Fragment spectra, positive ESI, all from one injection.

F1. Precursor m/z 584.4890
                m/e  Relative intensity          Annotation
           315.1802                 100         C16H27O6+
            89.0603                  78
           121.0650                  76            C8H9O+
           133.0860                  68
           441.3213                  62 C25H45O6+ (loss of C9H21N)
           165.0910                  43         C10H13O2+
            85.1018                  29            C6H13+
            90.0554                  22
           209.1172                  20         C12H17O3+
           291.2315                  20         C19H31O2+
            95.0861                  19            C7H11+
            81.0704                  17             C6H9+
            93.0705                  17             C7H9+
           109.1014                  14            C8H13+
Best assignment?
Ion formula C34H66NO6+; adduct and structure open. Confidence 0.93. RT = 743 s

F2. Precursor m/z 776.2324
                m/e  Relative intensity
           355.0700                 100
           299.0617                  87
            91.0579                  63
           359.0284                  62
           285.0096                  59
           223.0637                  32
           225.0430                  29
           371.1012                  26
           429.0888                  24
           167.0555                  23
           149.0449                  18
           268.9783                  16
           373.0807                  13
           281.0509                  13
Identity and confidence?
Not annotated. RT = 744 s

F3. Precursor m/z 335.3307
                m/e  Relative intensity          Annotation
            97.1017                 100            C7H13+
           335.3311                  39 C23H43O+ precursor
            83.0862                  13            C6H11+
           109.1015                  12            C8H13+
           141.1274                  10 C9H17O+ (loss of C14H26)
           123.1169                   7            C9H15+
           117.0549                   7
           125.1329                   6            C9H17+
            95.0861                   6            C7H11+
           165.1643                   5 C12H21+ (loss of C11H22O)
           111.1174                   5            C8H15+
           183.1743                   3
            93.0703                   3
           223.2059                   3
Which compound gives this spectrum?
Ion formula C23H43O+; adduct and structure open. Confidence 0.91. RT = 746 s

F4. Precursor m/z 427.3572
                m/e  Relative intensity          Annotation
           427.3571                 100 C29H47O2+ precursor
            81.0705                  27             C6H9+
           395.3307                  21 C28H43O+ (loss of CH4O)
           173.0962                  20          C12H13O+
            95.0860                  13            C7H11+
           324.3261                  12
           109.1014                  12            C8H13+
           269.1902                  10 C19H25O+ (loss of C10H22O)
            83.0861                   7            C6H11+
           133.1013                   7
           121.1014                   5
           135.1169                   5           C10H15+
           107.0859                   5            C8H11+
           145.1010                   5           C11H13+
Best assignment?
Ion formula C29H47O2+; adduct and structure open. Confidence 0.99. RT = 769 s

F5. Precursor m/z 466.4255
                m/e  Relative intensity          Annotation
           466.4257                 100 C29H56NO3+ precursor
           366.3365                  86 C23H44NO2+ (loss of C6H12O)
           309.2790                  51 C20H37O2+ (loss of C9H19NO)
           102.0918                  23          C5H12NO+
           326.3063                  11 C20H40NO2+ (loss of C9H16O)
           123.1170                   7            C9H15+
            81.0703                   7             C6H9+
            95.0860                   6            C7H11+
            85.0653                   5            C5H9O+
            84.0813                   5           C5H10N+
            83.0863                   4            C6H11+
            97.1017                   3            C7H13+
           109.1014                   3
           349.2245                   2
What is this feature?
C29H56NO3+; most likely C29H55NO3 as [M+H]+. No structure assigned. Likely class: Fatty Acyls. Confidence 0.97. RT = 777 s.
Possible structures for C29H55NO3 [M+H]+ (probability): CCCCCCCCC=CCCCCCCCC(=O)OCCN1C(C)(C)CC(O)CC1(C)C (in silico) 17%; other 83%

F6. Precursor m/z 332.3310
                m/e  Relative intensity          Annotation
           332.3311                 100 C23H42N+ precursor
            91.0547                  38             C7H7+
           240.2685                  24 C16H34N+ (loss of C7H8)
           291.1575                   3
           291.1212                   2
What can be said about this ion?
Ion formula C23H42N+; adduct and structure open. Likely class: Benzene and substituted derivatives. Confidence 1.00. RT = 784 s

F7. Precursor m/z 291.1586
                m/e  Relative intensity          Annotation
           291.1592                 100 C17H23O4+ precursor
           273.1492                  55 C17H21O3+ (loss of H2O)
           245.1535                  47 C16H21O2+ (loss of CH2O2)
           231.1374                  38 C15H19O2+ (loss of C2H4O2)
           171.1170                  29 C13H15+ (loss of C4H8O4)
           213.1268                  26 C15H17O+ (loss of C2H6O3)
           273.1135                  26
           227.1428                  26 C16H19O+ (loss of CH2O2 + H2O)
           217.1222                  26 C14H17O2+ (loss of C3H6O2)
           199.1120                  25 C14H15O+ (loss of C3H8O3)
           273.1848                  24
           231.1013                  24
           203.1061                  22 C13H15O2+ (loss of C4H8O2)
           185.1323                  21 C14H17+ (loss of C3H6O4)
Annotation?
Level 3: related to the [M+H-H2O]+ ion of artemisinin, CC1CCC2C(C)C(=O)OC3OC4(C)CCC1C32OO4, with +C2H2 (+26.0157 Da). Ion formula C17H23O4+. Treat the relationship as a lead only. RT = 805 s

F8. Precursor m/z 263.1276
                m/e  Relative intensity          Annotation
           263.1285                 100 C15H19O4+ precursor
           217.1222                  67 C14H17O2+ (loss of CH2O2)
           245.1177                  66 C15H17O3+ (loss of H2O)
           203.1065                  49 C13H15O2+ (loss of C2H4O2)
           245.1539                  46
           203.1431                  35
           199.1118                  35 C14H15O+ (loss of CH2O2 + H2O)
           189.0907                  33 C12H13O2+ (loss of C3H6O2)
           175.1118                  33 C12H15O+ (loss of C3H4O3)
           161.0961                  31 C11H13O+ (loss of C4H6O3)
           189.1273                  31 C13H17O+ (loss of C2H2O3)
           157.1011                  29 C12H13+ (loss of C3H6O4)
           119.0857                  27 C9H11+ (loss of C6H8O4)
           185.1326                  25 C14H17+ (loss of CH2O4)
Which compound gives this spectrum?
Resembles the [M+H]+ spectrum of Terrecyclic Acid (C=C1C(=O)CC2C3CCC(C(=O)O)C12CC3(C)C, m/z 249.1485); the precursor differs by +O -H2. Likely C15H18O4, observed as [M+H]+. The scaffold is a hypothesis. RT = 806 s

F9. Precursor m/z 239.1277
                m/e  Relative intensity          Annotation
           221.1167                 100 C13H17O3+ (loss of H2O)
           193.1223                  94 C12H17O2+ (loss of CH2O2)
           133.1012                  88
           179.1065                  79 C11H15O2+ (loss of C2H4O2)
           175.1118                  70 C12H15O+ (loss of CH2O2 + H2O)
           239.1280                  69 C13H19O4+ precursor
           161.0960                  68 C11H13O+ (loss of C2H6O3)
           119.0859                  58 C9H11+ (loss of C4H8O4)
           147.1169                  57 C11H15+ (loss of C2H4O4)
           203.1065                  47 C13H15O2+ (loss of 2 H2O)
           105.0703                  47 C8H9+ (loss of C5H10O4)
           221.1523                  46
           165.0910                  44 C10H13O2+ (loss of C3H6O2)
           123.0807                  43 C8H11O+ (loss of C5H8O3)
Identity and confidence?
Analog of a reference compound (CC(C(=O)O)=C1CCC2(C)CCC(=O)C(C)C2C1=O); mass difference -26.0157, -C2H2. That gives C13H18O4 ([M+H]+). Treat the relationship as a lead only. RT = 813 s

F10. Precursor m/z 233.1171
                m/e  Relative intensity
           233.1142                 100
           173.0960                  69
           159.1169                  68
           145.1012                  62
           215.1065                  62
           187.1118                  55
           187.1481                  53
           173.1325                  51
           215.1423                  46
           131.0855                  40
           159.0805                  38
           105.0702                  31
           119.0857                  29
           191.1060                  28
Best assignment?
Unassigned. RT = 819 s

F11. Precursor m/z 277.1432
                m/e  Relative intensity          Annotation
           277.1443                 100 C16H21O4+ precursor
           259.1336                  58 C16H19O3+ (loss of H2O)
           217.1219                  47 C14H17O2+ (loss of C2H4O2)
           231.1376                  46 C15H19O2+ (loss of CH2O2)
           193.0496                  36
           203.1066                  33 C13H15O2+ (loss of C3H6O2)
           199.1120                  30
           161.0959                  28 C11H13O+ (loss of C5H8O3)
           213.1272                  27 C15H17O+ (loss of CH2O2 + H2O)
           171.1171                  27 C13H15+ (loss of C3H6O4)
           175.1116                  25 C12H15O+ (loss of C4H6O3)
           157.1012                  25 C12H13+ (loss of C4H8O4)
           119.0857                  23 C9H11+ (loss of C7H10O4)
           189.0907                  21 C12H13O2+ (loss of C4H8O2)
Which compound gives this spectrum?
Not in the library, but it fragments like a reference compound (CC(C(=O)O)=C1CCC2(C)CCC(=O)C(C)C2C1=O) offset by +12.0000 = +C. Ion C16H21O4+, neutral C16H20O4. The formula is firmer than the structure. RT = 824 s

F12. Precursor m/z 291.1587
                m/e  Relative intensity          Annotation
           291.1587                 100 C17H23O4+ precursor
           273.1486                  75 C17H21O3+ (loss of H2O)
           245.1537                  52 C16H21O2+ (loss of CH2O2)
           227.1427                  41 C16H19O+ (loss of CH2O2 + H2O)
           231.1376                  41 C15H19O2+ (loss of C2H4O2)
           171.1168                  36 C13H15+ (loss of C4H8O4)
           273.1133                  36
           157.1013                  35 C12H13+ (loss of C5H10O4)
           185.1323                  33 C14H17+ (loss of C3H6O4)
           217.1221                  32 C14H17O2+ (loss of C3H6O2)
           255.1375                  32 C17H19O2+ (loss of 2 H2O)
           245.1172                  31
           213.1274                  30 C15H17O+ (loss of C2H6O3)
           231.1013                  29
Which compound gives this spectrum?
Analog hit: artemisinin | CC1CCC2C(C)C(=O)OC3OC4(C)CCC1C32OO4 | [M+H-H2O]+ | delta +26.0157 | +C2H2. That gives C17H23O4+. Treat the relationship as a lead only. RT = 826 s

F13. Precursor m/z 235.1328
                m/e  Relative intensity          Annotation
           235.1334                 100 C14H19O3+ precursor
           175.1118                  74 C12H15O+ (loss of C2H4O2)
           189.1274                  71 C13H17O+ (loss of CH2O2)
           217.1219                  67 C14H17O2+ (loss of H2O)
           161.0961                  55 C11H13O+ (loss of C3H6O2)
           119.0858                  51 C9H11+ (loss of C5H8O3)
           133.1013                  45
           147.1167                  44 C11H15+ (loss of C3H4O3)
           161.1324                  43 C12H17+ (loss of C2H2O3)
           175.0751                  43 C11H11O2+ (loss of C3H8O)
           217.0855                  41
           189.0907                  39 C12H13O2+ (loss of C2H6O)
           105.0703                  38 C8H9+ (loss of C6H10O3)
           175.1481                  36
What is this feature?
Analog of parthenolide (C=C1C(=O)OC2C1CCC(C)=CCCC1(C)OC21); mass difference -14.0157, -CH2. Likely C14H18O3, observed as [M+H]+. The scaffold is a hypothesis. RT = 847 s

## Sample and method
Source given for the study: environmental samples
Instrument: Q Exactive
Study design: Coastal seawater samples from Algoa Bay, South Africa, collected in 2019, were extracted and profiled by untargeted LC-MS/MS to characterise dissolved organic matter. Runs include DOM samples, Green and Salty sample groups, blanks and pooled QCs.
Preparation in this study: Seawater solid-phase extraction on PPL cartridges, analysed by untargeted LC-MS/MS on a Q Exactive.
Extract: PPL solid-phase extraction
Material: coastal sea water DOM
Project: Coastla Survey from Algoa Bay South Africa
